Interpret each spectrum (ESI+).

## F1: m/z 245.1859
61.9183 49
66.9650 49
71.0859 72 C5H11+
84.0810 999 C5H10N+
86.0966 812
99.0807 63 C6H11O+
110.8781 58
129.1023 772 C6H13N2O+
130.0861 483 C6H12NO2+
147.1134 316 C6H15N2O2+ (loss of C6H10O)
159.8374 66
221.0625 59
221.2272 61
245.1857 317 precursor
Interpretation: [M+H]+ of C12H24N2O3; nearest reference CCCCCC(=O)NC(CCCCN)C(=O)O, or a close isomer. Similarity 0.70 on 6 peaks. RT 93 s.

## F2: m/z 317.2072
59.9113 43
71.1007 46
76.0559 40
83.9769 46
84.0809 999 C5H10N+
97.8597 43
129.1020 583 C6H13N2O+
130.0861 84 C6H12NO2+
147.1130 197 C6H15N2O2+
281.1871 242 C15H25N2O3+ (loss of 2 H2O)
317.2065 598 precursor
Interpretation: Ion C15H29N2O5+, likely [M+H]+ of C15H28N2O5; structure open. Class: Carboxylic acids and derivatives. RT 132 s.
Possible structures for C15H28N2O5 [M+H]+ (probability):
9-[[(1S)-5-amino-1-carboxypentyl]amino]-9-oxononanoic acid, NCCCCC(NC(=O)CCCCCCCC(=O)O)C(=O)O (in silico), p=17%
9-[[(5S)-5-amino-5-carboxypentyl]amino]-9-oxononanoic acid, NC(CCCCNC(=O)CCCCCCCC(=O)O)C(=O)O, p=11%
something else, p=72%

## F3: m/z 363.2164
85.0654 64 C5H9O+
95.0851 89 C7H11+
105.0696 66 C8H9+
121.0647 80 C8H9O+
131.0854 68 C10H11+
143.0853 70 C11H11+
145.1013 103 C11H13+
159.1170 82 C12H15+
181.1017 65 C14H13+
197.1326 63 C15H17+
207.1168 68
217.1225 103 C14H17O2+
270.2397 60
281.1914 75 C20H25O+ (loss of CH6O4)
299.1997 294 C20H27O2+ (loss of CH2O2 + H2O)
309.1838 100 C21H25O2+ (loss of 3 H2O)
327.1956 401 C21H27O3+ (loss of 2 H2O)
327.3632 66
342.3124 62
342.9930 66
345.2087 75
363.2172 999 precursor
Interpretation: Ion C21H31O5+, likely [M+H]+ of C21H30O5; structure open. RT 161 s.
Possible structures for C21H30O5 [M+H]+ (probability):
5beta-Dihydroaldosterone, CC12CCC(=O)CC1CCC1C2C(O)CC2(C=O)C(C(=O)CO)CCC12, p=26%
Poststerone, CC(=O)C1CCC2(O)C3=CC(=O)C4CC(O)C(O)CC4(C)C3CCC12C, p=15%
CC(=O)C1CCC2C3CCC4CC(=O)CCC4(C)C3C(O)CC12C(=O)O, p=3%
something else, p=56%

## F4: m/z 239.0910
87.0448 44 C4H7O2+
135.0804 197 C9H11O+
137.0595 75 C8H9O2+
147.0807 203 C10H11O+ (loss of C2H4O4)
151.0751 189 C9H11O2+ (loss of C3H4O3)
193.0861 999 C11H13O3+ (loss of CH2O2)
194.0891 77
239.0901 389 precursor
Interpretation: Ion C12H15O5+, likely [M+H]+ of C12H14O5; structure open. RT 162 s.

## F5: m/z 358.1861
55.0547 137 C4H7+
83.0856 248 C6H11+
126.0914 999 C7H12NO+
199.2102 26
212.0186 27
212.1289 155 C11H18NO3+
213.1370 45
281.1538 47
327.9943 32
329.9629 30
340.1750 215 C17H26NO6+ (loss of H2O)
Interpretation: The ion is best explained as C17H28NO7+. RT 193 s.

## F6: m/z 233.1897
81.0700 316 C6H9+
93.0700 152 C7H9+
95.0855 188 C7H11+
97.0647 152 C6H9O+
105.0702 285 C8H9+
107.0854 150 C8H11+
119.0856 253 C9H11+
121.1011 256 C9H13+
131.0856 249 C10H11+
133.1008 350 C10H13+
145.1014 357 C11H13+ (loss of C5H12O)
155.0853 160
159.0804 213
159.1167 252 C12H15+ (loss of C4H10O)
171.1169 164 C13H15+ (loss of C3H10O)
173.1324 999 C13H17+ (loss of C3H8O)
187.1485 417 C14H19+ (loss of C2H6O)
197.1326 508
205.1586 314 C14H21O+ (loss of C2H4)
215.1438 637
215.1792 658 C16H23+ (loss of H2O)
233.1909 233 precursor
Interpretation: Ion formula C16H25O+; adduct and structure open. RT 228 s.

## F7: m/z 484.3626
69.0703 82 C5H9+
81.0702 151 C6H9+
109.1013 192 C8H13+
119.0858 77 C9H11+
157.1006 85 C12H13+
176.8255 100
269.1915 93
359.1597 438
377.2850 165
395.2955 999 C27H39O2+ (loss of H11NO4)
413.3044 901 C27H41O3+ (loss of H9NO3)
431.3145 94 C27H43O4+ (loss of 2 H2O + NH3)
Interpretation: Ion C27H50NO6+, likely [M+NH4]+ of C27H46O6; structure open. Class: Steroids and steroid derivatives. RT 239 s.

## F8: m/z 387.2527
81.0703 107
95.0857 168 C7H11+
105.0704 103 C8H9+
107.0860 104 C8H11+
119.0857 207 C9H11+
133.1017 116 C10H13+
145.1012 506 C11H13+
157.1019 124 C12H13+
173.0970 124
199.1486 133 C15H19+
201.1270 163
209.1333 121 C16H17+
211.1491 119 C16H19+
239.1437 124 C17H19O+
243.1387 102 C16H19O2+
323.2365 319 C23H31O+ (loss of CH2O2 + H2O)
333.2219 165 C24H29O+ (loss of 3 H2O)
341.2486 122 C23H33O2+ (loss of CH2O2)
351.2318 779 C24H31O2+ (loss of 2 H2O)
352.2373 105
369.2423 999 C24H33O3+ (loss of H2O)
387.2532 856 precursor
Interpretation: Level 3: related to the [M+H]+ ion of 3a-7,12-diketo-cholanic-acid, CC(CCC(=O)O)C1CCC2C3C(=O)CC4CC(O)CCC4(C)C3CC(=O)C12C, with -H2O (-18.0106 Da). That gives C24H35O4+. Treat the relationship as a lead only. RT 251 s.

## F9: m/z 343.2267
81.0701 221 C6H9+
95.0856 241 C7H11+
105.0701 231 C8H9+
107.0856 348 C8H11+
119.0855 227 C9H11+
121.1013 521 C9H13+
133.1012 304 C10H13+
135.1164 333 C10H15+
145.1012 421 C11H13+
147.1168 474 C11H15+
157.1015 315 C12H13+
159.1167 377 C12H15+
161.1324 265 C12H17+
175.1117 321 C12H15O+
211.1483 214 C16H19+
251.1796 427 C19H23+ (loss of C3H8O3)
267.1739 214 C19H23O+ (loss of C3H8O2)
269.1898 853 C19H25O+ (loss of C3H6O2)
279.2095 271 C21H27+ (loss of CH2O2 + H2O)
297.2207 893 C21H29O+ (loss of CH2O2)
325.2165 999 C22H29O2+ (loss of H2O)
343.2271 987 precursor
Interpretation: Ion formula C22H31O3+; adduct and structure open. RT 258 s.

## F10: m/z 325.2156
95.0858 87 C7H11+
105.0701 98 C8H9+
107.0856 100 C8H11+
121.1013 52 C9H13+
131.0858 50 C10H11+
133.1010 107 C10H13+
145.1013 100 C11H13+
147.1161 55 C11H15+
157.1013 132 C12H13+
159.1168 135 C12H15+
169.1008 93 C13H13+
185.1332 51 C14H17+
239.1792 89 C18H23+ (loss of C4H6O2)
249.1637 86 C19H21+ (loss of C3H8O2)
251.1793 325 C19H23+ (loss of C3H6O2)
252.1865 51 C19H24+•
267.1740 162 C19H23O+ (loss of C3H6O)
269.1901 92 C19H25O+ (loss of C3H4O)
279.2112 98 C21H27+ (loss of CH2O2)
297.2209 134 C21H29O+ (loss of CO)
307.2071 169 C22H27O+ (loss of H2O)
325.2177 999 precursor
Interpretation: Ion formula C22H29O2+; adduct and structure open. May be an in-source fragment of F9. RT 258 s.

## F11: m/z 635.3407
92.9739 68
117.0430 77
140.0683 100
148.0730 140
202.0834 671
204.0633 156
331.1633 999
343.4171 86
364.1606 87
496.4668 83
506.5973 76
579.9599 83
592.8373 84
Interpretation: Not annotated. RT 259 s.

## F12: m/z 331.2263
81.0702 124 C6H9+
93.0701 99 C7H9+
95.0855 115 C7H11+
105.0700 79 C8H9+
107.0857 142 C8H11+
119.0858 84 C9H11+
121.1014 86 C9H13+
131.0857 85 C10H11+
133.1013 157 C10H13+
135.1171 137 C10H15+
143.0857 102 C11H11+
147.1166 153 C11H15+
157.1011 91 C12H13+
159.1171 131 C12H15+
171.1169 106 C13H15+
185.1332 89 C14H17+
193.1229 82
267.1744 81
285.1839 88
295.2061 187 C21H27O+ (loss of 2 H2O)
313.2160 189 C21H29O2+ (loss of H2O)
331.2271 999 precursor
Interpretation: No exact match. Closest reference: Gitoxigenin, CC12CCC(O)CC1CCC1C2CCC2(C)C(C3=CC(=O)OC3)C(O)CC12O ([M+H-H2O]+ 373.2373), shifted by -42.0106 (-C2H2O). Ion formula C21H31O3+. The link is tentative. RT 266 s.

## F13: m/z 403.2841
81.0701 176 C6H9+
93.0700 200 C7H9+
95.0858 152 C7H11+
105.0701 81 C8H9+
107.0856 149 C8H11+
109.1014 98 C8H13+
119.0853 99 C9H11+
121.1015 83 C9H13+
133.1010 92 C10H13+
135.1168 82 C10H15+
147.1168 72 C11H15+
157.1013 81 C12H13+
159.1170 210 C12H15+
171.1164 86 C13H15+
177.1271 84 C12H17O+
227.1426 81 C16H19O+
345.2417 184
349.2534 248 C25H33O+ (loss of 3 H2O)
367.2253 89
367.2642 729 C25H35O2+ (loss of 2 H2O)
385.2755 999 C25H37O3+ (loss of H2O)
403.2865 689 precursor
Interpretation: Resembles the [M+H]+ spectrum of 9-acetyl-17-hydroxy-10,14-dimethyl-20-oxahexacyclo[11.9.0.0<2,10>.0<4,9>.0<14, 19>.0<19,21>]docosane (CC(=O)C12CCCCC1CC1C3CC4OC45CC(O)CCC5(C)C3CCC12C, m/z 387.2894); the precursor differs by +O. That gives C25H38O4 ([M+H]+). Treat the relationship as a lead only. RT 274 s.

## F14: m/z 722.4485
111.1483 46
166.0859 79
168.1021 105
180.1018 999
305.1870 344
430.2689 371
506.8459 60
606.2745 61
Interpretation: Unassigned. RT 302 s.

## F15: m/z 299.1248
79.0546 47 C6H7+
81.0703 82 C6H9+
93.0700 54 C7H9+
95.0855 81 C7H11+
105.0699 55 C8H9+
107.0857 108 C8H11+
119.0858 90 C9H11+
121.1009 58 C9H13+
131.0862 89 C10H11+
133.1015 56 C10H13+
135.1170 47 C10H15+
145.1014 84 C11H13+
147.1172 50 C11H15+
148.0273 39
151.1115 53 C10H15O+
159.1171 84 C12H15+
185.1333 50 C14H17+
197.1330 69 C15H17+
225.1643 46
253.1951 99
281.2274 99
299.1257 999 precursor
Interpretation: Ion formula C16H20NaO4+; adduct and structure open. This ion alone may not settle the call. RT 303 s.

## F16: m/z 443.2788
81.0701 136 C6H9+
93.0700 105 C7H9+
95.0855 153 C7H11+
107.0856 121 C8H11+
109.1012 138 C8H13+
119.0862 124 C9H11+
121.1010 87 C9H13+
133.1015 71 C10H13+
149.0963 999 C10H13O+
159.1172 125 C12H15+
175.1503 77
189.1280 82 C13H17O+
251.1793 106 C19H23+
416.3104 85
425.2623 93
443.2773 396 precursor
Interpretation: Ion formula C27H39O5+; adduct and structure open. RT 322 s.

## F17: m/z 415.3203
69.0705 363 C5H9+
81.0703 287 C6H9+
83.0855 108
95.0856 297 C7H11+
97.1016 121
105.0704 112 C8H9+
107.0856 280 C8H11+
109.1012 349 C8H13+
119.0860 621 C9H11+
121.1012 158 C9H13+
133.1016 151 C10H13+
147.1167 113 C11H15+
159.1171 168 C12H15+
161.1326 275 C12H17+
187.1473 110 C14H19+
199.1484 117 C15H19+
213.1651 115
287.2010 999 C19H27O2+
379.3035 228
397.3105 616 C27H41O2+ (loss of H2O)
398.3131 116
415.3233 794 precursor
Interpretation: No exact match. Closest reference: 24-oxocholesterol (LMST01010133), CC(C)C(=O)CCC(C)C1CCC2C3CC=C4CC(O)CCC4(C)C3CCC12C ([M+H]+ 401.3414), shifted by +13.9793 (+O -H2). That gives C27H42O3 ([M+H]+). The formula is firmer than the structure. RT 331 s.

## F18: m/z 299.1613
55.0547 497 C4H7+
57.0704 999 C4H9+ from *CCCC
59.0497 80 C3H7O+
60.9896 39
83.0856 413 C6H11+
83.9157 34
98.9842 94 H4O4P+
101.0962 581 C6H13O+ from *CCOCCCC
123.0976 44
124.9995 44
143.0104 208 C2H8O5P+
164.1444 35
199.0729 783 C6H16O5P+ from *OP(=O)(O)OCCOCCCC
211.1492 45
253.1956 80
299.1619 171 precursor
Interpretation: [M+H]+ of Bis(2-butoxyethyl) hydrogen phosphate (C12H27O6P); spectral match. O=P(O)(OCCOCCCC)OCCOCCCC. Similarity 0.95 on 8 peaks. RT 392 s.

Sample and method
Species: Rattus norvegicus
Mass spectrometer: Q Exactive
Preparation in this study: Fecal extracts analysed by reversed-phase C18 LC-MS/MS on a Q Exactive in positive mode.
Setting: normal light-dark cycle
Treatment: control diet
Material: feces
Project: ONR Primary - Rat - fecal
Tags: ONR, Stool, metabolomics, sleep, GNPS
MassIVE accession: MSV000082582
